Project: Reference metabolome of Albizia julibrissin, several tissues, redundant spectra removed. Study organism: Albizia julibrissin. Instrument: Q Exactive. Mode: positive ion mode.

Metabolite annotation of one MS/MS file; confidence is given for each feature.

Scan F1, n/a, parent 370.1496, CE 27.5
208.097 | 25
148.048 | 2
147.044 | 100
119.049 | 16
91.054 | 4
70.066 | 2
C17H24NO8+; most likely C17H23NO8 as [M+H]+. No structure assigned. (p = 0.91).
Assigned peaks: 91.054: C7H7+ | 119.049: C8H7O+ | 147.044: C9H7O2+ | 208.097: C11H14NO3+
Candidates for C17H23NO8 [M+H]+, with the chance of each: O=C(C=Cc1ccc(O)cc1)NCCOC1OC(CO)C(O)C(O)C1O (in silico), p=11% | O=C(C=Cc1ccc(OC2OC(CO)C(O)C(O)C2O)cc1)NCCO (in silico), p=8% | none of these, p=81%

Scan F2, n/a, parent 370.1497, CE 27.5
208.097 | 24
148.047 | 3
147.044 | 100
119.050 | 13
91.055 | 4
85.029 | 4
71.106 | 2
C17H24NO8+; most likely C17H23NO8 as [M+H]+. No structure assigned. (p = 0.90).
Assigned peaks: 119.050: C8H7O+ | 147.044: C9H7O2+ | 208.097: C11H14NO3+
Candidates for C17H23NO8 [M+H]+, with the chance of each: O=C(C=Cc1ccc(O)cc1)NCCOC1OC(CO)C(O)C(O)C1O (in silico), p=11% | O=C(C=Cc1ccc(OC2OC(CO)C(O)C(O)C2O)cc1)NCCO (in silico), p=8% | none of these, p=81%

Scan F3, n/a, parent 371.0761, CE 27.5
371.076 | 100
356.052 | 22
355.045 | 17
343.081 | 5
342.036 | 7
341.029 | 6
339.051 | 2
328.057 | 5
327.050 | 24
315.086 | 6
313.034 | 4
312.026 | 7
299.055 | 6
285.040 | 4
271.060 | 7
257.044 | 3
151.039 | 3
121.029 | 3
C19H15O8+; most likely C19H14O8 as [M+H]+. No structure assigned. (p = 0.92).
Assigned peaks: 121.029: C7H5O2+ | 151.039: C8H7O3+ | 257.044: C14H9O5+ | 271.060: C15H11O5+ | 285.040: C15H9O6+ (loss of C4H6O2) | 299.055: C16H11O6+ (loss of C3H4O2) | 313.034: C16H9O7+ (loss of C3H6O) | 315.086: C17H15O6+ (loss of C2O2) | 327.050: C17H11O7+ (loss of C2H4O) | 339.051: C18H11O7+ (loss of CH4O) | 341.029: C17H9O8+ (loss of C2H6) | 342.036: C17H10O8+• | 343.081: C18H15O7+ (loss of CO) | 355.045: C18H11O8+ (loss of CH4) | 356.052: C18H12O8+• | 371.076: precursor
Candidates for C19H14O8 [M+H]+, with the chance of each: Stemonone, COc1cc(O)c2c(=O)c3c(oc2c1)c(=O)oc1cc(OC)c(OC)cc13, p=33% | COc1cc(O)c2c(=O)c3c(O)cc4c(c3oc2c1OC)C1C=COC1O4 (in silico), p=3% | none of these, p=64%

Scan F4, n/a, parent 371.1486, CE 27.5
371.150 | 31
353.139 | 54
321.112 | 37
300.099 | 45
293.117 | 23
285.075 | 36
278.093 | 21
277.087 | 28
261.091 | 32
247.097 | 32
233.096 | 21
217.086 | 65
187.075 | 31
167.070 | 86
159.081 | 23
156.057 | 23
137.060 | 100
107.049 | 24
Formula only (level 4): ion C21H23O6+; adduct uncertain.
Assigned peaks: 107.049: C7H7O+ | 137.060: C8H9O2+ | 156.057: C11H8O+• | 159.081: C11H11O+ | 167.070: C9H11O3+ | 187.075: C12H11O2+ | 217.086: C13H13O3+ | 233.096: C17H13O+ | 247.097: C14H15O4+ | 261.091: C18H13O2+ | 277.087: C18H13O3+ (loss of C3H10O3) | 278.093: C18H14O3+• | 285.075: C16H13O5+ (loss of C5H10O) | 293.117: C19H17O3+ (loss of C2H6O3) | 300.099: C17H16O5+• | 321.112: C20H17O4+ (loss of CH6O2) | 353.139: C21H21O5+ (loss of H2O) | 371.150: precursor

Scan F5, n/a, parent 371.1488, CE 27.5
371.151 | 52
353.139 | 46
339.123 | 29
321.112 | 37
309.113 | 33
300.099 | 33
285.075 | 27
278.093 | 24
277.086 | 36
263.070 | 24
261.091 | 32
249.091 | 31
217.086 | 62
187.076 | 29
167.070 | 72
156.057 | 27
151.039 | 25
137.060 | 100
Composition C21H23O6+; not identified further. (p = 0.99).
Assigned peaks: 137.060: C8H9O2+ | 151.039: C8H7O3+ | 156.057: C11H8O+• | 167.070: C9H11O3+ | 187.076: C12H11O2+ | 217.086: C13H13O3+ | 249.091: C17H13O2+ | 261.091: C18H13O2+ | 277.086: C18H13O3+ (loss of C3H10O3) | 285.075: C16H13O5+ (loss of C5H10O) | 300.099: C17H16O5+• | 309.113: C19H17O4+ (loss of C2H6O2) | 321.112: C20H17O4+ (loss of CH6O2) | 339.123: C20H19O5+ (loss of CH4O) | 353.139: C21H21O5+ (loss of H2O) | 371.151: precursor

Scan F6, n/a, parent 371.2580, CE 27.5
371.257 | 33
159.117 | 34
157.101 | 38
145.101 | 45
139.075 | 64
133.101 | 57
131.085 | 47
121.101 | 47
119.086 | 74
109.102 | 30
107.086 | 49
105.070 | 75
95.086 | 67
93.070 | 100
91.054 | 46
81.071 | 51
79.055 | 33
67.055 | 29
Composition C24H35O3+; not identified further. (p = 0.99).
Assigned peaks: 67.055: C5H7+ | 79.055: C6H7+ | 81.071: C6H9+ | 91.054: C7H7+ | 93.070: C7H9+ | 95.086: C7H11+ | 105.070: C8H9+ | 107.086: C8H11+ | 109.102: C8H13+ | 119.086: C9H11+ | 121.101: C9H13+ | 131.085: C10H11+ | 133.101: C10H13+ | 139.075: C8H11O2+ | 145.101: C11H13+ | 157.101: C12H13+ | 159.117: C12H15+ | 371.257: precursor

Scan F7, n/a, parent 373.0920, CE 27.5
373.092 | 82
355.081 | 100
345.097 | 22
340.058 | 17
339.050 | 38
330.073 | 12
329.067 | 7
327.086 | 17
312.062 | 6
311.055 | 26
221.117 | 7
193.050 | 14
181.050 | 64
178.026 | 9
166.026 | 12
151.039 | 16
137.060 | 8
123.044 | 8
Composition C19H17O8+; not identified further. (p = 1.00).
Assigned peaks: 123.044: C7H7O2+ | 137.060: C8H9O2+ | 151.039: C8H7O3+ | 166.026: C8H6O4+• | 181.050: C9H9O4+ | 193.050: C10H9O4+ | 311.055: C17H11O6+ (loss of C2H6O2) | 327.086: C18H15O6+ (loss of CH2O2) | 329.067: C17H13O7+ (loss of C2H4O) | 330.073: C17H14O7+• | 339.050: C18H11O7+ (loss of CH6O) | 340.058: C18H12O7+• | 345.097: C18H17O7+ (loss of CO) | 355.081: C19H15O7+ (loss of H2O) | 373.092: precursor

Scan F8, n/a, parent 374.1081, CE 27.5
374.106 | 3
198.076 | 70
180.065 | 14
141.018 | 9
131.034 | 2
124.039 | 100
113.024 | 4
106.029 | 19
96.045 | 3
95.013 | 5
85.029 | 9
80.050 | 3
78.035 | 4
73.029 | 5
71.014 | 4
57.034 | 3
Composition C15H20NO10+; not identified further. Class: Organooxygen compounds. (p = 1.00).
Assigned peaks: 73.029: C3H5O2+ | 78.035: C5H4N+ | 85.029: C4H5O2+ | 95.013: C5H3O2+ | 106.029: C6H4NO+ | 124.039: C6H6NO2+ | 141.018: C6H5O4+ | 180.065: C9H10NO3+ | 198.076: C9H12NO4+ | 374.106: precursor

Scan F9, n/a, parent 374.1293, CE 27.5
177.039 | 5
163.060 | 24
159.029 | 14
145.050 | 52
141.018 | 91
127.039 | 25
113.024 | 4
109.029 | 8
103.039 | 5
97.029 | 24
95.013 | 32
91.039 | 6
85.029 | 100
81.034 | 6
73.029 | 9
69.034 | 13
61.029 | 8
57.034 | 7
C12H24NO12+; most likely C12H20O12 as [M+NH4]+. No structure assigned. Class: Organooxygen compounds. (p = 0.97).
Assigned peaks: 57.034: C3H5O+ | 61.029: C2H5O2+ | 69.034: C4H5O+ | 73.029: C3H5O2+ | 81.034: C5H5O+ | 85.029: C4H5O2+ | 91.039: C3H7O3+ | 95.013: C5H3O2+ | 97.029: C5H5O2+ | 103.039: C4H7O3+ | 109.029: C6H5O2+ | 113.024: C5H5O3+ | 127.039: C6H7O3+ | 141.018: C6H5O4+ | 145.050: C6H9O4+ | 159.029: C6H7O5+ | 163.060: C6H11O5+ | 177.039: C6H9O6+

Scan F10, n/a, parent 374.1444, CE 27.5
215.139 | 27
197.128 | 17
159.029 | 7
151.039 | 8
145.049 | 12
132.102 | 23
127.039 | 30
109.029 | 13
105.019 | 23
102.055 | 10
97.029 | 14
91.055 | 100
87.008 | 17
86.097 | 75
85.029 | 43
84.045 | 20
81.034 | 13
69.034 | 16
Composition C16H24NO9+; not identified further. Class: Organooxygen compounds. (p = 1.00).
Assigned peaks: 69.034: C4H5O+ | 81.034: C5H5O+ | 85.029: C4H5O2+ | 87.008: C3H3O3+ | 91.055: C7H7+ | 97.029: C5H5O2+ | 105.019: C3H5O4+ | 109.029: C6H5O2+ | 127.039: C6H7O3+ | 145.049: C6H9O4+ | 151.039: C8H7O3+ | 159.029: C6H7O5+

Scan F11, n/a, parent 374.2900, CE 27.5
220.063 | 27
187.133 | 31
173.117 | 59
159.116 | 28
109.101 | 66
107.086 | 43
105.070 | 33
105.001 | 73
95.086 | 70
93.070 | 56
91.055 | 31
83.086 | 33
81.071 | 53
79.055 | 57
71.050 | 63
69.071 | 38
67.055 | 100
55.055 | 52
Composition C20H40NO5+; not identified further. (p = 1.00).
Assigned peaks: 55.055: C4H7+ | 67.055: C5H7+ | 69.071: C5H9+ | 71.050: C4H7O+ | 79.055: C6H7+ | 81.071: C6H9+ | 83.086: C6H11+ | 91.055: C7H7+ | 93.070: C7H9+ | 95.086: C7H11+ | 105.070: C8H9+ | 107.086: C8H11+ | 109.101: C8H13+ | 159.116: C12H15+ | 173.117: C9H17O3+ | 187.133: C10H19O3+

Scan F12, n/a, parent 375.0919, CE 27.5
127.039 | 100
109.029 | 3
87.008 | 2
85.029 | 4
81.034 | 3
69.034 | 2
C15H19O11+; most likely C15H18O11 as [M+H]+. No structure assigned. (p = 0.99).
Assigned peaks: 127.039: C6H7O3+
Candidates for C15H18O11 [M+H]+, with the chance of each: Cc1occc(=O)c1OC1OC(COC(=O)CC(=O)O)C(O)C(O)C1O (in silico), p=20% | none of these, p=80%

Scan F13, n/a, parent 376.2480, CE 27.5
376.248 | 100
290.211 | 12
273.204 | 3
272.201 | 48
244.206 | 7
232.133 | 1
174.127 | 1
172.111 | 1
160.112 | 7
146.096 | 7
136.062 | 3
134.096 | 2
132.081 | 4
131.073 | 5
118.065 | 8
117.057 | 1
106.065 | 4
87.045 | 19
Tentative composition C22H34NO4+. (p = 0.70).
Assigned peaks: 87.045: C4H7O2+ | 106.065: C7H8N+ | 118.065: C8H8N+ | 132.081: C9H10N+ | 146.096: C10H12N+ | 160.112: C11H14N+ | 244.206: C17H26N+ | 272.201: C18H26NO+ | 290.211: C18H28NO2+ (loss of C4H6O2) | 376.248: precursor

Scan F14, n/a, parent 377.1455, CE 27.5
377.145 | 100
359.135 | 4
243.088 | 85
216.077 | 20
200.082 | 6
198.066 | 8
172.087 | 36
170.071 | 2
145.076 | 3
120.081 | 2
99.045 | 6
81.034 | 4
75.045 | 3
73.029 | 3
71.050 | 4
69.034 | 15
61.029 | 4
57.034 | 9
Riboflavin, C17H20N4O6, [M+H]+, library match (level 2). SMILES C(O)(CO)C(O)C(O)Cn1c2nc(=O)[nH]c(=O)c-2nc2cc(C)c(C)cc21. Compound class: Organoheterocyclic compounds > Pteridines and derivatives.
Assigned peaks: 57.034: C3H5O+ | 61.029: C2H5O2+ | 69.034: C4H5O+ | 71.050: C4H7O+ | 73.029: C3H5O2+ | 75.045: C3H7O2+ | 81.034: C5H5O+ | 99.045: C5H7O2+ | 172.087: C10H10N3+ | 198.066: C11H8N3O+ | 200.082: C11H10N3O+ | 216.077: C11H10N3O2+ | 243.088: C12H11N4O2+ (*n1c2nc(=O)[nH]c(=O)c-2nc2cc(C)c(C)cc21) | 359.135: C17H19N4O5+ (loss of H2O) | 377.145: precursor

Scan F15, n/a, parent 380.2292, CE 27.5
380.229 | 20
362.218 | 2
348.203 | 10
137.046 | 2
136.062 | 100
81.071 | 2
Ion C18H30N5O4+; neutral C18H29N5O4, RDBE 7; structure open.
Assigned peaks: 136.062: C5H6N5+ | 348.203: C17H26N5O3+ (loss of CH4O) | 380.229: precursor

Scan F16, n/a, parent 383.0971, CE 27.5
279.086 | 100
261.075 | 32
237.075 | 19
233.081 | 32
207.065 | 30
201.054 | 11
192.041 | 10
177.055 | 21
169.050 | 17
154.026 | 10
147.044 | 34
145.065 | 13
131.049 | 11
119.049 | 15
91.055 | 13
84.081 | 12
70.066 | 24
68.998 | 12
Formula C17H18O10 ([M+H]+), rings plus double bonds: 9. No structure assigned.
Assigned peaks: 68.998: C3HO2+ | 91.055: C7H7+ | 119.049: C8H7O+ | 131.049: C9H7O+ | 145.065: C10H9O+ | 147.044: C9H7O2+ | 154.026: C7H6O4+• | 169.050: C8H9O4+ | 177.055: C10H9O3+ | 201.054: C12H9O3+ | 207.065: C11H11O4+ | 233.081: C13H13O4+ | 237.075: C12H13O5+ | 261.075: C14H13O5+ | 279.086: C14H15O6+

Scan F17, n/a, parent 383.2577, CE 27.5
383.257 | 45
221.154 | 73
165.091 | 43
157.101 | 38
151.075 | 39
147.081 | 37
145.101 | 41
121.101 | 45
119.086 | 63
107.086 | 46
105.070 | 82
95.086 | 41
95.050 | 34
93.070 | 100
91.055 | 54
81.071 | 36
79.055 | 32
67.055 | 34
C25H35O3+; most likely C25H34O3 as [M+H]+. No structure assigned. Class: Prenol lipids. (p = 0.74).
Assigned peaks: 67.055: C5H7+ | 79.055: C6H7+ | 81.071: C6H9+ | 91.055: C7H7+ | 93.070: C7H9+ | 95.050: C6H7O+ | 95.086: C7H11+ | 105.070: C8H9+ | 107.086: C8H11+ | 119.086: C9H11+ | 121.101: C9H13+ | 145.101: C11H13+ | 147.081: C10H11O+ | 151.075: C9H11O2+ | 157.101: C12H13+ | 165.091: C10H13O2+ | 221.154: C14H21O2+ | 383.257: precursor
Candidates for C25H34O3 [M+H]+, with the chance of each: 5,6-epoxy-3-hydroxy-5,6-dihydro-12'-apo-beta-caroten-12'-al, CC(C=O)=CC=CC=C(C)C=CC=C(C)C=CC12OC1(C)CC(O)CC2(C)C, p=25% | CC(C=O)=CC=CC=C(C)C=CC=C(C)C=C=C1C(C)(C)CC(O)CC1(C)O, p=4% | CC(C=CC=C(C)C=CC1=C(C)C(=O)C(O)CC1(C)C)=CC=CC=C(C)CO (in silico), p=3% | none of these, p=68%

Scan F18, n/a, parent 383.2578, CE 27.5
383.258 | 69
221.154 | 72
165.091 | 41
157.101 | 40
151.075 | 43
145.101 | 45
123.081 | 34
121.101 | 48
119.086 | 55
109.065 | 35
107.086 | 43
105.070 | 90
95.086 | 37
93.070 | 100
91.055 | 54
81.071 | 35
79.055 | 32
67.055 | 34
C25H35O3+; most likely C25H34O3 as [M+H]+. No structure assigned. Class: Prenol lipids. (p = 0.74).
Assigned peaks: 67.055: C5H7+ | 79.055: C6H7+ | 81.071: C6H9+ | 91.055: C7H7+ | 93.070: C7H9+ | 95.086: C7H11+ | 105.070: C8H9+ | 107.086: C8H11+ | 109.065: C7H9O+ | 119.086: C9H11+ | 121.101: C9H13+ | 123.081: C8H11O+ | 145.101: C11H13+ | 151.075: C9H11O2+ | 157.101: C12H13+ | 165.091: C10H13O2+ | 221.154: C14H21O2+ | 383.258: precursor
Candidates for C25H34O3 [M+H]+, with the chance of each: 5,6-epoxy-3-hydroxy-5,6-dihydro-12'-apo-beta-caroten-12'-al, CC(C=O)=CC=CC=C(C)C=CC=C(C)C=CC12OC1(C)CC(O)CC2(C)C, p=25% | CC(C=O)=CC=CC=C(C)C=CC=C(C)C=C=C1C(C)(C)CC(O)CC1(C)O, p=4% | CC(C=CC=C(C)C=CC1=C(C)C(=O)C(O)CC1(C)C)=CC=CC=C(C)CO (in silico), p=3% | none of these, p=68%

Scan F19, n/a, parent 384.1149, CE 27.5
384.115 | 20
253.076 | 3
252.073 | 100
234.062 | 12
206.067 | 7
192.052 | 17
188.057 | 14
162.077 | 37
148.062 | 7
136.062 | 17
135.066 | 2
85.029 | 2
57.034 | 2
S-N6-succinyladenosine, C14H17N5O8, [M+H]+, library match (level 2). SMILES O=C(O)CC(Nc1ncnc2c1ncn2C1OC(CO)C(O)C1O)C(=O)O. Belongs to Nucleosides, nucleotides, and analogues > Purine nucleosides.
Assigned peaks: 57.034: C3H5O+ | 85.029: C4H5O2+ | 136.062: C5H6N5+ protonated adenine | 148.062: C6H6N5+ | 162.077: C7H8N5+ | 188.057: C8H6N5O+ | 192.052: C7H6N5O2+ | 206.067: C8H8N5O2+ | 234.062: C9H8N5O3+ | 252.073: C9H10N5O4+ (*n1cnc2c(NC(CC(=O)O)C(=O)O)ncnc21) | 384.115: precursor

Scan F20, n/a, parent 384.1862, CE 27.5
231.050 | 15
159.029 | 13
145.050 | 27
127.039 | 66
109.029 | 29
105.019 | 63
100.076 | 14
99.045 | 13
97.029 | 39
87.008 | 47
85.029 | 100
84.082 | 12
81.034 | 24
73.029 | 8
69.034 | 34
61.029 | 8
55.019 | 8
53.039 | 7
C15H30NO10+; most likely C15H26O10 as [M+NH4]+. No structure assigned. Class: Organooxygen compounds. (p = 0.98).
Assigned peaks: 53.039: C4H5+ | 55.019: C3H3O+ | 61.029: C2H5O2+ | 69.034: C4H5O+ | 73.029: C3H5O2+ | 81.034: C5H5O+ | 85.029: C4H5O2+ | 87.008: C3H3O3+ | 97.029: C5H5O2+ | 99.045: C5H7O2+ | 105.019: C3H5O4+ | 109.029: C6H5O2+ | 127.039: C6H7O3+ | 145.050: C6H9O4+ | 159.029: C6H7O5+
Candidates for C15H26O10 [M+NH4]+, with the chance of each: CCCCOCCOC1OC(COC(=O)CC(=O)O)C(O)C(O)C1O (in silico), p=19% | none of these, p=81%

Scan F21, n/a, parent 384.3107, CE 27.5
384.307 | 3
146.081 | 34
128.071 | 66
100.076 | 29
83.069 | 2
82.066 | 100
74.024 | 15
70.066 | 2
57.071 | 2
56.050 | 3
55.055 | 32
Composition C22H42NO4+; not identified further. Class: Carboxylic acids and derivatives. (p = 1.00).
Assigned peaks: 55.055: C4H7+ | 74.024: C2H4NO2+ | 82.066: C5H8N+ | 100.076: C5H10NO+ | 128.071: C6H10NO2+ | 146.081: C6H12NO3+ | 384.307: precursor

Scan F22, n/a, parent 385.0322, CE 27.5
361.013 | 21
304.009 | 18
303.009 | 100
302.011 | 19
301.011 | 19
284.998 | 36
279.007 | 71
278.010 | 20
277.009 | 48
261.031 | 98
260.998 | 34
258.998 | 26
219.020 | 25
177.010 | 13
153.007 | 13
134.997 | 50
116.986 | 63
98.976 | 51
Not annotated.

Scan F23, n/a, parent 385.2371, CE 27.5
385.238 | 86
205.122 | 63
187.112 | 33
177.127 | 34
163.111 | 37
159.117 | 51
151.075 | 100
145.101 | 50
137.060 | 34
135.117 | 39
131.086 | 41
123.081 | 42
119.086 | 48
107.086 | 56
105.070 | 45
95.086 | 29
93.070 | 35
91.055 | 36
Composition C24H33O4+; not identified further. (p = 1.00).
Assigned peaks: 91.055: C7H7+ | 93.070: C7H9+ | 95.086: C7H11+ | 105.070: C8H9+ | 107.086: C8H11+ | 119.086: C9H11+ | 123.081: C8H11O+ | 131.086: C10H11+ | 135.117: C10H15+ | 137.060: C8H9O2+ | 145.101: C11H13+ | 151.075: C9H11O2+ | 159.117: C12H15+ | 163.111: C11H15O+ | 177.127: C12H17O+ | 187.112: C13H15O+ | 205.122: C13H17O2+ | 385.238: precursor

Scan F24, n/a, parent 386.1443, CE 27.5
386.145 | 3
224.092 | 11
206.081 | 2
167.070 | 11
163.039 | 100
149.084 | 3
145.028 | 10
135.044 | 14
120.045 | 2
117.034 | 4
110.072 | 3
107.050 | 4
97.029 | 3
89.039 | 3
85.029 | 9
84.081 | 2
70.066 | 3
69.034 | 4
C17H24NO9+; most likely C17H20O9 as [M+NH4]+. No structure assigned. (p = 0.93).
Assigned peaks: 85.029: C4H5O2+ | 117.034: C8H5O+ | 135.044: C8H7O2+ | 145.028: C9H5O2+ | 163.039: C9H7O3+ | 167.070: C9H11O3+ | 224.092: C11H14NO4+ | 386.145: precursor
Candidates for C17H20O9 [M+NH4]+, with the chance of each: 3-O-caffeoyl-1-methylquinic acid, COC1(C(=O)O)CC(O)C(O)C(OC(=O)C=Cc2ccc(O)c(O)c2)C1, p=12% | Methyl chlorogenate, COC(=O)C1(O)CC(O)C(O)C(OC(=O)C=Cc2ccc(O)c(O)c2)C1, p=8% | Methyl-4-O-caffeoylquinate, COC(=O)C1(O)CC(O)C(OC(=O)C=Cc2ccc(O)c(O)c2)C(O)C1, p=5% | COC1C(O)CC(O)(C(=O)O)CC1OC(=O)C=Cc1ccc(O)c(O)c1, p=4% | 3-O-caffeoyl-2-(2-butyl)-2-hydroxybutanedioic acid, CCC(C)C(O)(C(=O)O)C(OC(=O)C=Cc1ccc(O)c(O)c1)C(=O)O, p=3% | none of these, p=68%

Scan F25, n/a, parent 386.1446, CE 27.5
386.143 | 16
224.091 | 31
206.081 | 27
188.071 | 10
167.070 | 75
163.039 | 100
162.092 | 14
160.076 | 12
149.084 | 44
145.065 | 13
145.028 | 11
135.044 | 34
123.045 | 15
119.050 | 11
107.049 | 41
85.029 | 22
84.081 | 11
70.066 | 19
Composition C17H24NO9+; not identified further. (p = 0.97).
Assigned peaks: 70.066: C4H8N+ | 84.081: C5H10N+ | 85.029: C4H5O2+ | 107.049: C7H7O+ | 119.050: C8H7O+ | 123.045: C7H7O2+ | 135.044: C8H7O2+ | 145.028: C9H5O2+ | 145.065: C10H9O+ | 149.084: C9H11NO+• | 160.076: C10H10NO+ | 162.092: C10H12NO+ | 163.039: C9H7O3+ | 167.070: C9H11O3+ | 188.071: C11H10NO2+ | 206.081: C11H12NO3+ | 224.091: C11H14NO4+ | 386.143: precursor

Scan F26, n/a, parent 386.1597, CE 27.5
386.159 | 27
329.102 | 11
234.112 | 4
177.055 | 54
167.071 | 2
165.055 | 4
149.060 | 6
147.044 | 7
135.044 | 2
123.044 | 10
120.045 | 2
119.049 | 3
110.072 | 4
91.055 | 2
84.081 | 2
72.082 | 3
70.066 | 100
Unassigned.

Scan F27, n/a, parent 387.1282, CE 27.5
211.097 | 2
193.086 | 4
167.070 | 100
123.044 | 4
Composition C17H23O10+; not identified further. (p = 0.98).
Assigned peaks: 123.044: C7H7O2+ | 167.070: C9H11O3+

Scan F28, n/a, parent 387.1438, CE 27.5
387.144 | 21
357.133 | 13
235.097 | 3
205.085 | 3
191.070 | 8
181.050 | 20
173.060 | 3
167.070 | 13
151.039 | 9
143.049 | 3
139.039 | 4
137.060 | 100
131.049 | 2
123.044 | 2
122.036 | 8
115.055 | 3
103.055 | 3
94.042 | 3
Composition C21H23O7+; not identified further. (p = 1.00).
Assigned peaks: 137.060: C8H9O2+ | 151.039: C8H7O3+ | 167.070: C9H11O3+ | 181.050: C9H9O4+ | 191.070: C11H11O3+ | 357.133: C20H21O6+ (loss of CH2O) | 387.144: precursor

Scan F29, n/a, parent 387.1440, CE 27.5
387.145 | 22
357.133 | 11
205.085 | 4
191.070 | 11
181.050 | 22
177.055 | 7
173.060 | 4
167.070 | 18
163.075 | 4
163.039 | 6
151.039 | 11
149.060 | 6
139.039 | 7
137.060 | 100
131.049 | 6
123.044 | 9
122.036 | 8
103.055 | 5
Composition C21H23O7+; not identified further. (p = 1.00).
Assigned peaks: 103.055: C8H7+ | 123.044: C7H7O2+ | 131.049: C9H7O+ | 137.060: C8H9O2+ | 139.039: C7H7O3+ | 149.060: C9H9O2+ | 151.039: C8H7O3+ | 163.039: C9H7O3+ | 163.075: C10H11O2+ | 167.070: C9H11O3+ | 173.060: C11H9O2+ | 177.055: C10H9O3+ | 181.050: C9H9O4+ | 191.070: C11H11O3+ | 357.133: C20H21O6+ (loss of CH2O) | 387.145: precursor
